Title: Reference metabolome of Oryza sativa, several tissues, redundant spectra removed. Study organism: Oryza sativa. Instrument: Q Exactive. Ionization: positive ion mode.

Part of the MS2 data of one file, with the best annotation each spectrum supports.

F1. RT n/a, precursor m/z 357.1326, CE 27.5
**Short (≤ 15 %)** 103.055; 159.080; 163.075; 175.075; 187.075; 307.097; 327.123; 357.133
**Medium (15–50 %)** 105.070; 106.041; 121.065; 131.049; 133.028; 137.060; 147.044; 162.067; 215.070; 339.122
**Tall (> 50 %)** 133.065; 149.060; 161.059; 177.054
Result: Ion formula C20H21O6+; adduct and structure open. (p = 1.00).
Assigned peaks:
  105.070: C8H9+
  106.041: C7H6O+•
  121.065: C8H9O+
  131.049: C9H7O+
  133.028: C8H5O2+
  133.065: C9H9O+
  137.060: C8H9O2+
  147.044: C9H7O2+
  149.060: C9H9O2+
  161.059: C10H9O2+
  162.067: C10H10O2+•
  163.075: C10H11O2+
  175.075: C11H11O2+
  177.054: C10H9O3+
  187.075: C12H11O2+
  215.070: C13H11O3+
  307.097: C19H15O4+
  327.123: C19H19O5+
  339.122: C20H19O5+
  357.133: C20H21O6+ (precursor)

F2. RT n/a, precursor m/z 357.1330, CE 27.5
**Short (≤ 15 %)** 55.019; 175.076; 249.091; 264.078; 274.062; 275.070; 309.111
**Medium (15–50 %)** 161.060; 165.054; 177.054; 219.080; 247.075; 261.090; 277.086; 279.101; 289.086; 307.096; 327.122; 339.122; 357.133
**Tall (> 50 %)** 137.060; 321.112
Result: Ion formula C20H21O6+; adduct and structure open. (p = 1.00).
Assigned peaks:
  55.019: C3H3O+
  137.060: C8H9O2+
  161.060: C10H9O2+
  165.054: C9H9O3+
  175.076: C11H11O2+
  177.054: C10H9O3+
  219.080: C16H11O+
  247.075: C17H11O2+
  249.091: C17H13O2+
  261.090: C18H13O2+
  264.078: C17H12O3+•
  274.062: C18H10O3+•
  275.070: C18H11O3+
  277.086: C18H13O3+
  279.101: C18H15O3+
  289.086: C19H13O3+
  307.096: C19H15O4+
  321.112: C20H17O4+
  327.122: C19H19O5+
  339.122: C20H19O5+
  357.133: C20H21O6+ (precursor)

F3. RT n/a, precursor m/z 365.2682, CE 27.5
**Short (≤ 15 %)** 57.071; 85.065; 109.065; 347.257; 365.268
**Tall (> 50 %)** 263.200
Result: Ion formula C22H37O4+; adduct and structure open. (p = 0.95).
Assigned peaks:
  57.071: C4H9+
  85.065: C5H9O+
  109.065: C7H9O+
  263.200: C17H27O2+
  365.268: C22H37O4+ (precursor)

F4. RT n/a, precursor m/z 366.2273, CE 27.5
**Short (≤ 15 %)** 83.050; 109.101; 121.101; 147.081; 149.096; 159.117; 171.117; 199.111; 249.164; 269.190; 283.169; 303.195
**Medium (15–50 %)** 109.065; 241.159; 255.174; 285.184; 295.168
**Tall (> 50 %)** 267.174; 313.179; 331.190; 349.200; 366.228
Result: Likely formula C20H28O5 ([M+NH4]+, ion C20H32NO5+). (p = 0.98).
Assigned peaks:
  83.050: C5H7O+
  109.065: C7H9O+
  109.101: C8H13+
  121.101: C9H13+
  147.081: C10H11O+
  149.096: C10H13O+
  159.117: C12H15+
  171.117: C13H15+
  241.159: C17H21O+
  249.164: C19H21+
  255.174: C18H23O+
  267.174: C19H23O+
  269.190: C19H25O+
  283.169: C19H23O2+
  285.184: C19H25O2+
  303.195: C19H27O3+
  313.179: C20H25O3+
  331.190: C20H27O4+
  349.200: C20H29O5+
  366.228: C20H32NO5+ (precursor)

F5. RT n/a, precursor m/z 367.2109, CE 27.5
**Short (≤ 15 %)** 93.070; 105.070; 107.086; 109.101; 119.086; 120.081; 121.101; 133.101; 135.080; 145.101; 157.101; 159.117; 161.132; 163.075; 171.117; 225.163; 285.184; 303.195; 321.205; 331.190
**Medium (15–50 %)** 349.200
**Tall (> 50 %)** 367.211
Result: The ion is best explained as C20H31O6+.
Assigned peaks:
  93.070: C7H9+
  105.070: C8H9+
  107.086: C8H11+
  109.101: C8H13+
  119.086: C9H11+
  121.101: C9H13+
  133.101: C10H13+
  135.080: C9H11O+
  145.101: C11H13+
  157.101: C12H13+
  159.117: C12H15+
  161.132: C12H17+
  163.075: C10H11O2+
  171.117: C13H15+
  225.163: C17H21+
  303.195: C19H27O3+
  331.190: C20H27O4+
  349.200: C20H29O5+
  367.211: C20H31O6+ (precursor)

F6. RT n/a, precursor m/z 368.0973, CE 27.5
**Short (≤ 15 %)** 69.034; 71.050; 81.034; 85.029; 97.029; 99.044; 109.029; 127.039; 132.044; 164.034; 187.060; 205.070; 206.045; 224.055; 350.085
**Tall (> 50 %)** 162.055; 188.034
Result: Ion formula C16H18NO9+; adduct and structure open. (p = 0.99).
Assigned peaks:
  69.034: C4H5O+
  81.034: C5H5O+
  85.029: C4H5O2+
  97.029: C5H5O2+
  109.029: C6H5O2+
  127.039: C6H7O3+
  162.055: C9H8NO2+
  164.034: C8H6NO3+
  187.060: C8H11O5+
  188.034: C10H6NO3+
  206.045: C10H8NO4+
  224.055: C10H10NO5+

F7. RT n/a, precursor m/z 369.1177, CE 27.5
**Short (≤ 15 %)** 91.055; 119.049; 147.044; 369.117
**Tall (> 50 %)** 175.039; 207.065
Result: Ion formula C17H21O9+; adduct and structure open. Likely class: Cinnamic acids and derivatives. (p = 1.00).
Assigned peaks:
  119.049: C8H7O+
  147.044: C9H7O2+
  175.039: C10H7O3+
  207.065: C11H11O4+
  369.117: C17H21O9+ (precursor)

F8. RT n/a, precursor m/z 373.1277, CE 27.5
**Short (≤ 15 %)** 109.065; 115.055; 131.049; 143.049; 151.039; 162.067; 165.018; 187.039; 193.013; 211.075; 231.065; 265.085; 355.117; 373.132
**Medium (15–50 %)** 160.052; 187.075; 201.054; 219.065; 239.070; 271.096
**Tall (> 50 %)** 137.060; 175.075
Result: Likely formula C20H20O7 ([M+H]+, ion C20H21O7+). Likely class: Lignan lactones. (p = 0.96).
Assigned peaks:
  109.065: C7H9O+
  137.060: C8H9O2+
  143.049: C10H7O+
  151.039: C8H7O3+
  160.052: C10H8O2+•
  175.075: C11H11O2+
  187.039: C11H7O3+
  187.075: C12H11O2+
  193.013: C9H5O5+
  201.054: C12H9O3+
  211.075: C14H11O2+
  219.065: C12H11O4+
  231.065: C13H11O4+
  239.070: C15H11O3+
  271.096: C16H15O4+
  355.117: C20H19O6+
  373.132: C20H21O7+ (precursor)
Ranked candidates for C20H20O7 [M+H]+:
  COc1cc(C2OC(=O)C3C(c4ccc(O)c(OC)c4)OCC23)ccc1O 0.33
  COc1cc(C2OC(c3ccc(O)c(OC)c3)C3C(=O)OCC23)ccc1O 0.16
  COc1cc(C2c3cc(O)c(OC)cc3C(O)C3COC(=O)C23)ccc1O 0.05
  not listed 0.46

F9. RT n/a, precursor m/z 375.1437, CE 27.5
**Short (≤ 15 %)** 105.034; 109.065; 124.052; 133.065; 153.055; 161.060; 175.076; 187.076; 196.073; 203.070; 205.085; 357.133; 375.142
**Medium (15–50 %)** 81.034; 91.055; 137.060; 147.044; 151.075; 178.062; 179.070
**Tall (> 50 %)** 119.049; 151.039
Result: Likely formula C20H22O7 ([M+H]+, ion C20H23O7+). (p = 0.88).
Assigned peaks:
  81.034: C5H5O+
  91.055: C7H7+
  105.034: C7H5O+
  109.065: C7H9O+
  119.049: C8H7O+
  133.065: C9H9O+
  137.060: C8H9O2+
  147.044: C9H7O2+
  151.039: C8H7O3+
  151.075: C9H11O2+
  153.055: C8H9O3+
  161.060: C10H9O2+
  175.076: C11H11O2+
  178.062: C10H10O3+•
  179.070: C10H11O3+
  187.076: C12H11O2+
  203.070: C12H11O3+
  205.085: C12H13O3+
  357.133: C20H21O6+
  375.142: C20H23O7+ (precursor)

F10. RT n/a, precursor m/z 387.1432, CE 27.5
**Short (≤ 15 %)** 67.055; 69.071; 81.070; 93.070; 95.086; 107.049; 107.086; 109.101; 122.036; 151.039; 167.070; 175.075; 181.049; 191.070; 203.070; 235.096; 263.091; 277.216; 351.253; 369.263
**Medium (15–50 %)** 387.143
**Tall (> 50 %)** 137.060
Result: Likely formula C21H22O7 ([M+H]+, ion C21H23O7+). (p = 0.71).
Assigned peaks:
  137.060: C8H9O2+
  167.070: C9H11O3+
  175.075: C11H11O2+
  181.049: C9H9O4+
  387.143: C21H23O7+ (precursor)

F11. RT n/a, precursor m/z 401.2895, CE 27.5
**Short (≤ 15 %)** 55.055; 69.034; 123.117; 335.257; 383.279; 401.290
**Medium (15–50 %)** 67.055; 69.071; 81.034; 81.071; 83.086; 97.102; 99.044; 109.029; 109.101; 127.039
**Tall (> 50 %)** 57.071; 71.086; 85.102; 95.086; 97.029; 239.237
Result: Ion formula C22H41O6+; adduct and structure open. (p = 1.00).
Assigned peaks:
  55.055: C4H7+
  57.071: C4H9+
  67.055: C5H7+
  69.034: C4H5O+
  69.071: C5H9+
  71.086: C5H11+
  81.034: C5H5O+
  81.071: C6H9+
  83.086: C6H11+
  85.102: C6H13+
  95.086: C7H11+
  97.029: C5H5O2+
  97.102: C7H13+
  99.044: C5H7O2+
  109.029: C6H5O2+
  109.101: C8H13+
  123.117: C9H15+
  127.039: C6H7O3+
  239.237: C16H31O+
  383.279: C22H39O5+
  401.290: C22H41O6+ (precursor)

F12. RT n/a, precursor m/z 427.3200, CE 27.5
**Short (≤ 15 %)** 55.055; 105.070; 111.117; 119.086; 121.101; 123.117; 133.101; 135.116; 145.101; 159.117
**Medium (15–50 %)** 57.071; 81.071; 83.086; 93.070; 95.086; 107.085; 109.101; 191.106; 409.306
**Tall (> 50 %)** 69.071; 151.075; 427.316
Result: No confident match or formula.

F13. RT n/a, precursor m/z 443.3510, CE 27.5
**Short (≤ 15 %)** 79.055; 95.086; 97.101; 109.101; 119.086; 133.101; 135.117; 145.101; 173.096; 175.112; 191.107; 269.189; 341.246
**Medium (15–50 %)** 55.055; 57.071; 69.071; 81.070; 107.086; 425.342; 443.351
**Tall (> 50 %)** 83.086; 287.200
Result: Ion formula C29H47O3+; adduct and structure open. Likely class: Steroids and steroid derivatives. (p = 1.00).
Assigned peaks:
  55.055: C4H7+
  57.071: C4H9+
  69.071: C5H9+
  81.070: C6H9+
  83.086: C6H11+
  95.086: C7H11+
  97.101: C7H13+
  107.086: C8H11+
  109.101: C8H13+
  133.101: C10H13+
  135.117: C10H15+
  173.096: C12H13O+
  175.112: C12H15O+
  191.107: C12H15O2+
  287.200: C19H27O2+
  425.342: C29H45O2+
  443.351: C29H47O3+ (precursor)

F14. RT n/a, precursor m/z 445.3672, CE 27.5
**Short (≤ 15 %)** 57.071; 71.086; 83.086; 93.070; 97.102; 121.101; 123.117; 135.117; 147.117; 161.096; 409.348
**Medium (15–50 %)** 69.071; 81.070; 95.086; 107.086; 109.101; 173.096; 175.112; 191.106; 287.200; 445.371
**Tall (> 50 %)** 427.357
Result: Ion formula C29H49O3+; adduct and structure open. Likely class: Steroids and steroid derivatives. (p = 1.00).
Assigned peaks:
  57.071: C4H9+
  69.071: C5H9+
  71.086: C5H11+
  81.070: C6H9+
  83.086: C6H11+
  93.070: C7H9+
  95.086: C7H11+
  97.102: C7H13+
  107.086: C8H11+
  109.101: C8H13+
  121.101: C9H13+
  123.117: C9H15+
  135.117: C10H15+
  147.117: C11H15+
  161.096: C11H13O+
  173.096: C12H13O+
  175.112: C12H15O+
  191.106: C12H15O2+
  287.200: C19H27O2+
  409.348: C29H45O+
  427.357: C29H47O2+
  445.371: C29H49O3+ (precursor)

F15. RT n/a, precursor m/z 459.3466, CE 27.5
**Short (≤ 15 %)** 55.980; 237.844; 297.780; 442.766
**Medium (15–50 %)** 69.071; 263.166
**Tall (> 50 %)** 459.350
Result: Unknown.

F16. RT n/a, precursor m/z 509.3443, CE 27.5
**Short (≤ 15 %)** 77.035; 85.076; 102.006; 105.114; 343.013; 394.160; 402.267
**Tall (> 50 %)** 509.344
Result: Not annotated.

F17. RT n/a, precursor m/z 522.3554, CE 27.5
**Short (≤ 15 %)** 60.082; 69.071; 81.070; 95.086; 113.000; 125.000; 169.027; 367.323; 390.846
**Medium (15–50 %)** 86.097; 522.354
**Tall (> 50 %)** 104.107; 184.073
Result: Fragments are those of a lysophosphatidylcholine. Mass fits LPC 18:1, C26H52NO7P, as [M+H]+.
Assigned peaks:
  60.082: C3H10N+
  86.097: C5H12N+
  104.107: C5H14NO+
  125.000: C2H6O4P+
  184.073: C5H15NO4P+
  522.354: C26H53NO7P+ (precursor)

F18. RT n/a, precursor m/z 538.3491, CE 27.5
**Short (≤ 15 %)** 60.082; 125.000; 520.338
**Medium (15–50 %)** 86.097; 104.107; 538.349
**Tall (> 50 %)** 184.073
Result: Lipid LPC 18:1;O (C26H52NO8P, [M+H]+); chains and positions are not fixed. (p = 0.91).
Assigned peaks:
  60.082: C3H10N+
  86.097: C5H12N+
  104.107: C5H14NO+
  125.000: C2H6O4P+
  184.073: C5H15NO4P+
  538.349: C26H53NO8P+ (precursor)

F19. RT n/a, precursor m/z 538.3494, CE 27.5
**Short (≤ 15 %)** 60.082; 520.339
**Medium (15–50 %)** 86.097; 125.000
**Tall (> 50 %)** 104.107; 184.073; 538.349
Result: Lipid LPC 18:1;O (C26H52NO8P, [M+H]+); chains and positions are not fixed. (p = 0.91).
Assigned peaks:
  60.082: C3H10N+
  86.097: C5H12N+
  104.107: C5H14NO+
  125.000: C2H6O4P+
  184.073: C5H15NO4P+
  520.339: C26H51NO7P+
  538.349: C26H53NO8P+ (precursor)

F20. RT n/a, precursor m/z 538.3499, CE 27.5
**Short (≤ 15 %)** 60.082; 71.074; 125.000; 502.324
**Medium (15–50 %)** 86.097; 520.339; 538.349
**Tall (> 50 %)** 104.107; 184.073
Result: Lipid LPC 18:1;O (C26H52NO8P, [M+H]+); chains and positions are not fixed. (p = 0.91).
Assigned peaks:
  60.082: C3H10N+
  86.097: C5H12N+
  104.107: C5H14NO+
  125.000: C2H6O4P+
  184.073: C5H15NO4P+
  520.339: C26H51NO7P+
  538.349: C26H53NO8P+ (precursor)

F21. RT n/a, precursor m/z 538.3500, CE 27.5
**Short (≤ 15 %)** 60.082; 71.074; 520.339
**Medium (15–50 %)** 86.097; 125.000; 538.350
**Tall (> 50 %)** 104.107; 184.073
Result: Lipid LPC 18:1;O (C26H52NO8P, [M+H]+); chains and positions are not fixed. (p = 0.91).
Assigned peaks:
  60.082: C3H10N+
  86.097: C5H12N+
  104.107: C5H14NO+
  125.000: C2H6O4P+
  184.073: C5H15NO4P+
  520.339: C26H51NO7P+
  538.350: C26H53NO8P+ (precursor)

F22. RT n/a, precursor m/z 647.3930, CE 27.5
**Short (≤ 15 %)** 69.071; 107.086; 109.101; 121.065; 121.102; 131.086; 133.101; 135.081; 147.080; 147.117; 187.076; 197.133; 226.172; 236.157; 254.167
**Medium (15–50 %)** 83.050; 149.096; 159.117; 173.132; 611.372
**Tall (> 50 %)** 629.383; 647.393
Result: Ion C40H55O7+; neutral C40H54O7, RDBE 14; structure open.
Assigned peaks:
  69.071: C5H9+
  83.050: C5H7O+
  107.086: C8H11+
  109.101: C8H13+
  121.065: C8H9O+
  121.102: C9H13+
  131.086: C10H11+
  133.101: C10H13+
  135.081: C9H11O+
  147.080: C10H11O+
  147.117: C11H15+
  149.096: C10H13O+
  159.117: C12H15+
  173.132: C13H17+
  187.076: C12H11O2+
  197.133: C15H17+
  611.372: C40H51O5+
  629.383: C40H53O6+
  647.393: C40H55O7+ (precursor)

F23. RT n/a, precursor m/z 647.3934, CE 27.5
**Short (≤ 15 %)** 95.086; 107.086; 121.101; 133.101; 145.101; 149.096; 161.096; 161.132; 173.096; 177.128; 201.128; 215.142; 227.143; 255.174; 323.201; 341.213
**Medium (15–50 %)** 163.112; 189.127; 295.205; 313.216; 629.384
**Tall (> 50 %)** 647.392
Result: Ion formula probably C40H55O7+. Likely class: Prenol lipids. (p = 0.55).
Assigned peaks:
  95.086: C7H11+
  107.086: C8H11+
  121.101: C9H13+
  133.101: C10H13+
  145.101: C11H13+
  149.096: C10H13O+
  161.096: C11H13O+
  161.132: C12H17+
  163.112: C11H15O+
  173.096: C12H13O+
  177.128: C12H17O+
  189.127: C13H17O+
  201.128: C14H17O+
  215.142: C15H19O+
  227.143: C16H19O+
  255.174: C18H23O+
  295.205: C21H27O+
  313.216: C21H29O2+
  323.201: C22H27O2+
  629.384: C40H53O6+
  647.392: C40H55O7+ (precursor)

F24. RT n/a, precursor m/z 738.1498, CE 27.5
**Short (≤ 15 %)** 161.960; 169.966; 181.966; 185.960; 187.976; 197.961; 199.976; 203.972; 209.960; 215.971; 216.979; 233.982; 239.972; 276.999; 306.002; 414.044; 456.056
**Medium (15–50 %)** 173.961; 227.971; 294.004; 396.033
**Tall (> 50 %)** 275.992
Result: Unknown.

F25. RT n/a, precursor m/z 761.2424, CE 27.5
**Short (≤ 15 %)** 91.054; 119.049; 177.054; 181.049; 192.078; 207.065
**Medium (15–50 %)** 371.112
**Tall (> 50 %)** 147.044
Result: Not annotated.

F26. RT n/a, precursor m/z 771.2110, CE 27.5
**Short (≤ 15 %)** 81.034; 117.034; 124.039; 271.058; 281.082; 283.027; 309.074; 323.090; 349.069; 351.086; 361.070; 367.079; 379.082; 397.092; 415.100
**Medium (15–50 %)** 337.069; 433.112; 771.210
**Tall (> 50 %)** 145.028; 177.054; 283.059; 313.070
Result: Ion formula C37H39O18+; adduct and structure open. Likely class: Flavonoids. (p = 1.00).
Assigned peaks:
  117.034: C8H5O+
  145.028: C9H5O2+
  177.054: C10H9O3+
  283.059: C16H11O5+
  313.070: C17H13O6+
  361.070: C21H13O6+
  379.082: C21H15O7+
  433.112: C21H21O10+
  771.210: C37H39O18+ (precursor)

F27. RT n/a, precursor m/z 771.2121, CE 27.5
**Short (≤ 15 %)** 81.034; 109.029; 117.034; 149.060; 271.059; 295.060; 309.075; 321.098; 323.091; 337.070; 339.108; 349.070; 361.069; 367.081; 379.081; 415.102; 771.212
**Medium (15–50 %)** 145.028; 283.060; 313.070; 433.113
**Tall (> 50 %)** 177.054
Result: Ion formula C37H39O18+; adduct and structure open. Likely class: Flavonoids. (p = 1.00).
Assigned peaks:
  81.034: C5H5O+
  117.034: C8H5O+
  145.028: C9H5O2+
  177.054: C10H9O3+
  271.059: C15H11O5+
  283.060: C16H11O5+
  309.075: C18H13O5+
  313.070: C17H13O6+
  323.091: C19H15O5+
  337.070: C19H13O6+
  339.108: C16H19O8+
  349.070: C20H13O6+
  379.081: C21H15O7+
  415.102: C21H19O9+
  433.113: C21H21O10+
  771.212: C37H39O18+ (precursor)
